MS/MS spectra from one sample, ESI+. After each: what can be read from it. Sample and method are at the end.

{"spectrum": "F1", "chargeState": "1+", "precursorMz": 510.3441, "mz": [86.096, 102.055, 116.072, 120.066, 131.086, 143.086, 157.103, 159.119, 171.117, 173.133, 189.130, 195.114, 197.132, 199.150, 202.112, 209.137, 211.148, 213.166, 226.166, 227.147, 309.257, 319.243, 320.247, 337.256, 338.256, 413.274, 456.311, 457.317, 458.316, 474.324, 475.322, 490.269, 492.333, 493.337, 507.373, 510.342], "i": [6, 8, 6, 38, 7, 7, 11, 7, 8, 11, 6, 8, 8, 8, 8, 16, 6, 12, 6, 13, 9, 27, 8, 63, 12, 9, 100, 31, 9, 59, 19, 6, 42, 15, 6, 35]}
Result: Formula C28H47NO7, ion [M+H]+. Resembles Thr-CA (CC(O)C(NC(=O)CCC(C)C1CCC2C3C(O)CC4CC(O)CCC4(C)C3CC(O)C12C)C(=O)O) but not peak for peak; possibly an isomer. The isomer Thr-bMCA (CC(O)C(NC(=O)CCC(C)C1CCC2C3C(O)C(O)C4CC(O)CCC4(C)C3CCC12C)C(=O)O) fits about as well. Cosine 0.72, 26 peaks. It comes off at 305 s.
Peaks:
510.342 = C28H48NO7+ (precursor)
474.324 = C28H44NO5+ (loss of 2 H2O)
456.311 = C28H42NO4+ (loss of 3 H2O)
338.256 = C16H36NO6+ (loss of C12H12O)
337.256 = C17H37O6+ (loss of C11H11NO)
213.166 = C16H21+
211.148 = C16H19+
209.137 = C9H21O5+
199.150 = C15H19+
173.133 = C13H17+
171.117 = C13H15+
159.119 = C12H15+
157.103 = C12H13+
120.066 = C4H10NO3+
102.055 = C4H8NO2+

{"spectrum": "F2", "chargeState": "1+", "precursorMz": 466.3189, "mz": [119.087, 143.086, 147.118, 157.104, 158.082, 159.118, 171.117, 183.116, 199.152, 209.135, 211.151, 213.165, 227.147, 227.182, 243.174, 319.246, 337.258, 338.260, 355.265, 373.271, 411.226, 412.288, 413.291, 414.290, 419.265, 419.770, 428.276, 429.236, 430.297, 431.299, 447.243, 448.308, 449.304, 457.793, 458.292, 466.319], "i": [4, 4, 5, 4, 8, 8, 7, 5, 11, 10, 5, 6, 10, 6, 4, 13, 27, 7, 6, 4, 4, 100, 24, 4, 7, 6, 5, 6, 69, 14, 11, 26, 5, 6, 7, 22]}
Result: Tentative: glycocholic acid (C26H43NO6, [M+H]+), CC(CCC(=O)NCC(=O)O)C1CCC2C3C(O)CC4CC(O)CCC4(C)C3CC(O)C12C, or a close isomer. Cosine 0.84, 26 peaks. It comes off at 310 s.
Peaks:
466.319 = C26H44NO6+ (precursor)
448.308 = C26H42NO5+ (loss of H2O)
430.297 = C26H40NO4+ (loss of 2 H2O)
412.288 = C26H38NO3+ (loss of 3 H2O)
243.174 = C17H23O+
227.182 = C17H23+
213.165 = C16H21+
211.151 = C16H19+
209.135 = C16H17+
183.116 = C14H15+
171.117 = C13H15+
159.118 = C12H15+
158.082 = C7H12NO3+

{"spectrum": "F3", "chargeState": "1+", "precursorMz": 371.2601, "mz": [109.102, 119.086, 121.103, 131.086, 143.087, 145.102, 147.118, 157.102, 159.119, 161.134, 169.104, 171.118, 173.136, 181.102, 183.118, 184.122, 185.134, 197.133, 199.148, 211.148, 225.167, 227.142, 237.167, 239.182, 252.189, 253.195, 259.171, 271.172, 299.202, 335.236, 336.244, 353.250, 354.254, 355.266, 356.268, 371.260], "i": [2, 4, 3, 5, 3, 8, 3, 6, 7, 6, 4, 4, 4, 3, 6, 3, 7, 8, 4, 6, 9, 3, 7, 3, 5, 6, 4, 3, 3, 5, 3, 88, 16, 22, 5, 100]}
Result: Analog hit: cholic acid | CC(CCC(=O)O)C1CCC2C3C(O)CC4CC(O)CCC4(C)C3CC(O)C12C | [M+H-2H2O]+ | delta -2.0157 | -H2. 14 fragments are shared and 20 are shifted. That gives C24H35O3+. Treat the relationship as a lead only. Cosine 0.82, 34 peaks. It comes off at 333 s.
Peaks:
371.260 = C24H35O3+ (precursor)
353.250 = C24H33O2+ (loss of H2O)
335.236 = C24H31O+ (loss of 2 H2O)
271.172 = C18H23O2+ (loss of C6H12O)
259.171 = C17H23O2+ (loss of C7H12O)
253.195 = C19H25+ (loss of C5H10O3)
239.182 = C18H23+ (loss of C6H12O3)
237.167 = C18H21+ (loss of C6H14O3)
227.142 = C16H19O+ (loss of C8H16O2)
225.167 = C17H21+ (loss of C7H14O3)
211.148 = C16H19+ (loss of C8H16O3)
199.148 = C15H19+ (loss of C9H16O3)
197.133 = C15H17+ (loss of C9H18O3)
185.134 = C14H17+ (loss of C10H18O3)
183.118 = C14H15+ (loss of C10H20O3)
181.102 = C14H13+ (loss of C10H22O3)
171.118 = C13H15+
169.104 = C13H13+
161.134 = C12H17+
159.119 = C12H15+
157.102 = C12H13+
147.118 = C11H15+
145.102 = C11H13+
143.087 = C11H11+
131.086 = C10H11+
121.103 = C9H13+
119.086 = C9H11+

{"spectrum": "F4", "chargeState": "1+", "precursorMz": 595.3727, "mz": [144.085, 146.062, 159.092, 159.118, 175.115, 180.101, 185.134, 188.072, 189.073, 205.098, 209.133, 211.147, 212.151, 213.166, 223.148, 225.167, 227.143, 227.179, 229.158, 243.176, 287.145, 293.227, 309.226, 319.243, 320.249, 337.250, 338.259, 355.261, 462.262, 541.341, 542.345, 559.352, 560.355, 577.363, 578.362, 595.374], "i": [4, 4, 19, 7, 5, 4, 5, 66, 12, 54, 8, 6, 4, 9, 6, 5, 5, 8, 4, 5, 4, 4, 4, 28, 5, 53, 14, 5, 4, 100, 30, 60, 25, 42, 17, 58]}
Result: Level 3: C35H50N2O6 | [M+H]+ | Trp-CA or isomer | CC(CCC(=O)NC(Cc1c[nH]c2ccccc12)C(=O)O)C1CCC2C3C(O)CC4CC(O)CCC4(C)C3CC(O)C12C The isomer Trp-bMCA (CC(CCC(=O)NC(Cc1c[nH]c2ccccc12)C(=O)O)C1CCC2C3C(O)C(O)C4CC(O)CCC4(C)C3CCC12C) fits about as well. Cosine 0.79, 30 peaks. It comes off at 371 s.
Peaks:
595.374 = C35H51N2O6+ (precursor)
559.352 = C35H47N2O4+ (loss of 2 H2O)
541.341 = C35H45N2O3+ (loss of 3 H2O)
319.243 = C24H31+
293.227 = C22H29+
287.145 = C21H19O+
243.176 = C17H23O+
227.179 = C17H23+
227.143 = C16H19O+
225.167 = C17H21+
223.148 = C17H19+
213.166 = C16H21+
209.133 = C16H17+
205.098 = C11H13N2O2+
188.072 = C11H10NO2+
185.134 = C14H17+
159.118 = C12H15+
159.092 = C10H11N2+
146.062 = C9H8NO+

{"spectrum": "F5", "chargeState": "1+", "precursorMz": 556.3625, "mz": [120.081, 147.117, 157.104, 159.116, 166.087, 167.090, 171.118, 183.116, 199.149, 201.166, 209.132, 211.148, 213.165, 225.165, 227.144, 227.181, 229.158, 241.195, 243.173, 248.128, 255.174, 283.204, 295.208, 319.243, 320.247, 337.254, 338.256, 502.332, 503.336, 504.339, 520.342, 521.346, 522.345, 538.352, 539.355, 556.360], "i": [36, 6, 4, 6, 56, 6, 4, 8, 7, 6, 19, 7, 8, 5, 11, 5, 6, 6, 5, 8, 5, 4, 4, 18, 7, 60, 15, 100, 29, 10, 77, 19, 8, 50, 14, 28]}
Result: Tentative: Phe-CA (C33H49NO6, [M+H]+), CC(CCC(=O)NC(Cc1ccccc1)C(=O)O)C1CCC2C3C(O)CC4CC(O)CCC4(C)C3CC(O)C12C, or a close isomer. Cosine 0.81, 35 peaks. It comes off at 376 s.
Peaks:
556.360 = C33H50NO6+ (precursor)
520.342 = C33H46NO4+ (loss of 2 H2O)
502.332 = C33H44NO3+ (loss of 3 H2O)
337.254 = C24H33O+
319.243 = C24H31+
295.208 = C21H27O+
255.174 = C18H23O+
248.128 = C14H18NO3+
243.173 = C17H23O+
241.195 = C18H25+
229.158 = C16H21O+
227.181 = C17H23+
227.144 = C16H19O+
225.165 = C17H21+
213.165 = C16H21+
211.148 = C16H19+
209.132 = C16H17+
201.166 = C15H21+
199.149 = C15H19+
171.118 = C13H15+
166.087 = C9H12NO2+
159.116 = C12H15+
147.117 = C11H15+
120.081 = C8H10N+

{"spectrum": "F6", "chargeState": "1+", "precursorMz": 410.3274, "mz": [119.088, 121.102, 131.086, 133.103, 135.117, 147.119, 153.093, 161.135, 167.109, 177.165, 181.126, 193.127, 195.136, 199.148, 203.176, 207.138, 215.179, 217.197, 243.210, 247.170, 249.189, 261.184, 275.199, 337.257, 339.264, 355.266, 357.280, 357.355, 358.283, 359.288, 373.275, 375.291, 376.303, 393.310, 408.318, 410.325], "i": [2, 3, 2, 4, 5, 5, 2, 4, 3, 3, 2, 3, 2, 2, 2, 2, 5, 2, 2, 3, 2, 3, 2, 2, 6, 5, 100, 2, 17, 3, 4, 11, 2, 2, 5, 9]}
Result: ChenoDeoxyCholic acid, CC(CCC(=O)O)C1CCC2C3C(O)CC4CC(O)CCC4(C)C3CCC12C or a close isomer (C24H40O4, [M+NH4]+). Estimated probability 0.91. It comes off at 412 s.
Peaks:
375.291 = C24H39O3+ (loss of H2O + NH3)
357.280 = C24H37O2+ (loss of 2 H2O + NH3)
215.179 = C16H23+ (loss of C8H21NO4)
147.119 = C11H15+
135.117 = C10H15+
Ranked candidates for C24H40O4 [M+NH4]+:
Deoxycholic acid, CC(CCC(=O)O)C1CCC2C3CCC4CC(O)CCC4(C)C3CC(O)C12C (0.30)
ChenoDeoxyCholic acid, CC(CCC(=O)O)C1CCC2C3C(O)CC4CC(O)CCC4(C)C3CCC12C (0.11)
Hyodeoxycholic acid, CC(CCC(=O)O)C1CCC2C3CC(O)C4CC(O)CCC4(C)C3CCC12C (0.09)
11beta,12beta-Dihydroxy-5beta-cholan-24-oic Acid, CC(CCC(=O)O)C1CCC2C3CCC4CCCCC4(C)C3C(O)C(O)C12C (0.05)
CC(CCC(=O)O)C1CCC2C3CCC4CC(O)CCC4(C)C3C(O)CC12C (0.05)
none of these (0.40)

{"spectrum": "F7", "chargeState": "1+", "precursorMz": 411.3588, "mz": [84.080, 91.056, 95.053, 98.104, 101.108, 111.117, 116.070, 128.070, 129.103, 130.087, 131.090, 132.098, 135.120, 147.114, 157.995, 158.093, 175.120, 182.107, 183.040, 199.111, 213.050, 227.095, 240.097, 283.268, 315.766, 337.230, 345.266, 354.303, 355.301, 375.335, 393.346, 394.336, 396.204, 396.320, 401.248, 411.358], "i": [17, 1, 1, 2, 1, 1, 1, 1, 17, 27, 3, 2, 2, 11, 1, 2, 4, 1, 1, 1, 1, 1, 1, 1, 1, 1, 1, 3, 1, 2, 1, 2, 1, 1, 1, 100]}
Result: Level 3: C24H46N2O3 | [M+H]+ | FA 18:1 amide of lysine or isomer. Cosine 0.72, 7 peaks. It comes off at 444 s.
Peaks:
411.358 = C24H47N2O3+ (precursor)
394.336 = C24H44NO3+ (loss of NH3)
393.346 = C24H45N2O2+ (loss of H2O)
375.335 = C24H43N2O+ (loss of 2 H2O)
147.114 = C6H15N2O2+
130.087 = C6H12NO2+
129.103 = C6H13N2O+
101.108 = C5H13N2+
84.080 = C5H10N+

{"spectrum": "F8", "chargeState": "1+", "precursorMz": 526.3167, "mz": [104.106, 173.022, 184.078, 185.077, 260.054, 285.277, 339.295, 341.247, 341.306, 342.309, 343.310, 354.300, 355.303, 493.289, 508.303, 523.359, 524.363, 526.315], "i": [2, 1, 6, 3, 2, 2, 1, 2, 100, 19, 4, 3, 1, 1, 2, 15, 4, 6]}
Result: The ion is C24H49NO9P+. Estimated probability 1.00. It comes off at 489 s.
Peaks:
526.315 = C24H49NO9P+ (precursor)
341.306 = C21H41O3+ (loss of C3H8NO6P)
184.078 = C12H10NO+

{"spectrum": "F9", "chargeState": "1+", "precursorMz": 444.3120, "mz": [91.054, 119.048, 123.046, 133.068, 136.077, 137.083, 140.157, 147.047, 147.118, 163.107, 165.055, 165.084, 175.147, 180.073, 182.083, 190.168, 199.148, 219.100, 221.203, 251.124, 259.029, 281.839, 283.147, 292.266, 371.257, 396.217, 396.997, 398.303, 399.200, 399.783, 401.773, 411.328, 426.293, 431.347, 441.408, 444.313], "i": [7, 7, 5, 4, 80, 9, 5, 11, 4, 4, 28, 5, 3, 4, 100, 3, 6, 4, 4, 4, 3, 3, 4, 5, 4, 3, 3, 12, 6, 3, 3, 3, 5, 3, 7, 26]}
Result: C27H41NO4, [M+H]+: FA 18:2 amide of tyrosine or an isomer (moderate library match). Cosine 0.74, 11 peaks. It comes off at 528 s.
Peaks:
444.313 = C27H42NO4+ (precursor)
182.083 = C9H12NO3+
175.147 = C13H19+
165.055 = C9H9O3+
147.118 = C11H15+
136.077 = C8H10NO+
123.046 = C7H7O2+
119.048 = C8H7O+
91.054 = C7H7+

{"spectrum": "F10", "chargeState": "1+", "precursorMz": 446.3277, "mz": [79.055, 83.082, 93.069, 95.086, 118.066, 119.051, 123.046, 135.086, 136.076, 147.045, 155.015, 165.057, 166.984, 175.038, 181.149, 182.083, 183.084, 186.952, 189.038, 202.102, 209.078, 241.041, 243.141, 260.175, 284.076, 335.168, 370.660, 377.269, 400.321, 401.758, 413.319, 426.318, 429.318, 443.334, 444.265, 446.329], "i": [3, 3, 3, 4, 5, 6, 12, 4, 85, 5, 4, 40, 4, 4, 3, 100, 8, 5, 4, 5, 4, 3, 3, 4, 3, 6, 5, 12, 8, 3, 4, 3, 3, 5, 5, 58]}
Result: The ion is C27H44NO4+. Estimated probability 1.00. It comes off at 564 s.
Peaks:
446.329 = C27H44NO4+ (precursor)
400.321 = C26H42NO2+ (loss of CH2O2)
377.269 = C23H37O4+ (loss of C4H7N)
182.083 = C9H12NO3+
165.057 = C9H9O3+
147.045 = C9H7O2+
136.076 = C8H10NO+
123.046 = C7H7O2+
119.051 = C8H7O+
118.066 = C8H8N+

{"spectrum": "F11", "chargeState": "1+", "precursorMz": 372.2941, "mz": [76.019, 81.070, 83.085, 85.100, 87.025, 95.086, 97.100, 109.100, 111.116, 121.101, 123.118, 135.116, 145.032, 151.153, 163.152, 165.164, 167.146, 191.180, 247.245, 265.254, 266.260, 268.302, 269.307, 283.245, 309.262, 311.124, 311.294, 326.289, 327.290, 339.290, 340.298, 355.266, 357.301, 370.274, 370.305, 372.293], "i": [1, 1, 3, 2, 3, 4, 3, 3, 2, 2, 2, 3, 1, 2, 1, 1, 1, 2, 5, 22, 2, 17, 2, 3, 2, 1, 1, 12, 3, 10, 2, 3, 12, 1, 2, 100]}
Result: Likely formula C21H41NO2S ([M+H]+, ion C21H42NO2S+). Estimated probability 0.91. It comes off at 591 s.
Peaks:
372.293 = C21H42NO2S+ (precursor)
355.266 = C21H39O2S+ (loss of NH3)
326.289 = C20H40NS+ (loss of CH2O2)
311.294 = C20H39O2+ (loss of CH3NS)
309.262 = C20H37S+ (loss of CH5NO2)
283.245 = C18H35S+ (loss of C3H7NO2)
268.302 = C18H38N+ (loss of C3H4O2S)
265.254 = C18H33O+ (loss of C3H9NOS)
247.245 = C18H31+ (loss of C3H11NO2S)
191.180 = C14H23+ (loss of C7H19NO2S)
165.164 = C12H21+
145.032 = C6H9O2S+
135.116 = C10H15+
123.118 = C9H15+
121.101 = C9H13+
111.116 = C8H15+
109.100 = C8H13+
97.100 = C7H13+
95.086 = C7H11+
85.100 = C6H13+
83.085 = C6H11+
81.070 = C6H9+
Ranked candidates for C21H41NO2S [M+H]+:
CCCCCCCCCCCCCCCCCC1NC(C(=O)O)CS1 (in silico) (0.16)
2-(octadec-9-enylamino)-3-sulfanylpropanoic acid, CCCCCCCCC=CCCCCCCCCNC(CS)C(=O)O (0.04)
none of these (0.80)

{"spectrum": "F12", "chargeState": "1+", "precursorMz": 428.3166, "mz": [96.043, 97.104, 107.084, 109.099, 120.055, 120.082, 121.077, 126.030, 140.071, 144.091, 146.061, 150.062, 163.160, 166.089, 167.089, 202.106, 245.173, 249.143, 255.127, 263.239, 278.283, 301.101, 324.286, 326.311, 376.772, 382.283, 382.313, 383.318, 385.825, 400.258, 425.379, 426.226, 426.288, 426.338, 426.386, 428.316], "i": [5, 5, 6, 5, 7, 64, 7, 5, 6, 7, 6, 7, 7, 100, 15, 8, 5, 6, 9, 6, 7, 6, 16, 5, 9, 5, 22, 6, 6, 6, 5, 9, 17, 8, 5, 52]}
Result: Likely formula C27H41NO3 ([M+H]+, ion C27H42NO3+). Estimated probability 0.92. It comes off at 597 s.
Peaks:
428.316 = C27H42NO3+ (precursor)
382.313 = C26H40NO+ (loss of CH2O2)
278.283 = C19H36N+ (loss of C8H6O3)
263.239 = C18H31O+ (loss of C9H11NO2)
166.089 = C9H12NO2+
146.061 = C9H8NO+
140.071 = C7H10NO2+
120.082 = C8H10N+
107.084 = C8H11+
96.043 = C5H6NO+

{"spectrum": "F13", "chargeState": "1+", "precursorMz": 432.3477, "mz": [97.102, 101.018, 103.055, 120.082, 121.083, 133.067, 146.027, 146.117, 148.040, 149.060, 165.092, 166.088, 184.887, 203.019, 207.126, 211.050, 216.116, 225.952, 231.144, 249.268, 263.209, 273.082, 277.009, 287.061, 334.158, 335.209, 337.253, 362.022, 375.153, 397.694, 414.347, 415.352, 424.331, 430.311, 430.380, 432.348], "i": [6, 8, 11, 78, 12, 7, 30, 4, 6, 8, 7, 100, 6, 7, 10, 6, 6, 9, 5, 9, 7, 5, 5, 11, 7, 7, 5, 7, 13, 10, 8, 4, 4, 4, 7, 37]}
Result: The ion is C27H46NO3+. Estimated probability 0.99. It comes off at 669 s.
Peaks:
432.348 = C27H46NO3+ (precursor)
337.253 = C24H33O+ (loss of C3H13NO2)
166.088 = C9H12NO2+
165.092 = C10H13O2+
149.060 = C9H9O2+
148.040 = C8H6NO2+
146.117 = C7H16NO2+
120.082 = C8H10N+
103.055 = C8H7+
97.102 = C7H13+

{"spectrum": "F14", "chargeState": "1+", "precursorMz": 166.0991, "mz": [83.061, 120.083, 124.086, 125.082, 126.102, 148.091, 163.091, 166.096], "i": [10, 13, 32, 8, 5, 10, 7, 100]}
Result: Likely formula C8H11N3O ([M+H]+, ion C8H12N3O+). Estimated probability 0.94. It comes off at 757 s.
Peaks:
166.096 = C8H12N3O+ (precursor)
124.086 = C6H10N3+ (loss of C2H2O)
83.061 = C4H7N2+ (loss of C4H5NO)

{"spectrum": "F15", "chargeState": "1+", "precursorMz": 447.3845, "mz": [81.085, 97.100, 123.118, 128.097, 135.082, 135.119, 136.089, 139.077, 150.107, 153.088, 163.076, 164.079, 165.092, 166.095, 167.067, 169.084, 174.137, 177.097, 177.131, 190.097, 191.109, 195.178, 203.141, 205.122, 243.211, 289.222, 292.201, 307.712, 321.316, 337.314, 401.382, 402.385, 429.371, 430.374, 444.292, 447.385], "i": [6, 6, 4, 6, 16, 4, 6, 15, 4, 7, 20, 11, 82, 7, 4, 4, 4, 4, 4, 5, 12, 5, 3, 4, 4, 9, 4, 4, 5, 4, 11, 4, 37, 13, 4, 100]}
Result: The ion is C29H51O3+. Estimated probability 0.97. It comes off at 798 s.
Peaks:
447.385 = C29H51O3+ (precursor)
429.371 = C29H49O2+ (loss of H2O)
401.382 = C28H49O+ (loss of CH2O2)
337.314 = C22H41O2+ (loss of C7H10O)
321.316 = C22H41O+ (loss of C7H10O2)
243.211 = C18H27+
205.122 = C13H17O2+
191.109 = C12H15O2+
165.092 = C10H13O2+
163.076 = C10H11O2+
139.077 = C8H11O2+
135.119 = C10H15+
135.082 = C9H11O+
123.118 = C9H15+
97.100 = C7H13+

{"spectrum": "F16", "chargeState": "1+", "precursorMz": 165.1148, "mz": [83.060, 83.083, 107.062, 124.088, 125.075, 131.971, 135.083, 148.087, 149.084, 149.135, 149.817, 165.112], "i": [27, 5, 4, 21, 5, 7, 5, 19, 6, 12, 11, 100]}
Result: The ion is C8H13N4+. Estimated probability 1.00. It comes off at 878 s.
Peaks:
165.112 = C8H13N4+ (precursor)
149.084 = C7H9N4+ (loss of CH4)
148.087 = C8H10N3+ (loss of NH3)
124.088 = C6H10N3+ (loss of C2H3N)
107.062 = C6H7N2+ (loss of C2H6N2)
83.060 = C4H7N2+ (loss of C4H6N2)

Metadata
Source: Mus musculus
Mass spectrometer: maXis
Preparation in this study: Feces extracted with ethanol-water (9:1), sulfadimethoxine internal standard; reverse-phase C18 LC-MS, ESI positive, maXis Impact HD.
This injection: time: 11 months; antibiotics: none; treatment: high-fat diet; method: reverse phase C18, ESI positive, maXis Impact HD; extract: ethanol-water (9:1); health: SI, NASH, obese; strain: C57Bl/6; material: feces
Project: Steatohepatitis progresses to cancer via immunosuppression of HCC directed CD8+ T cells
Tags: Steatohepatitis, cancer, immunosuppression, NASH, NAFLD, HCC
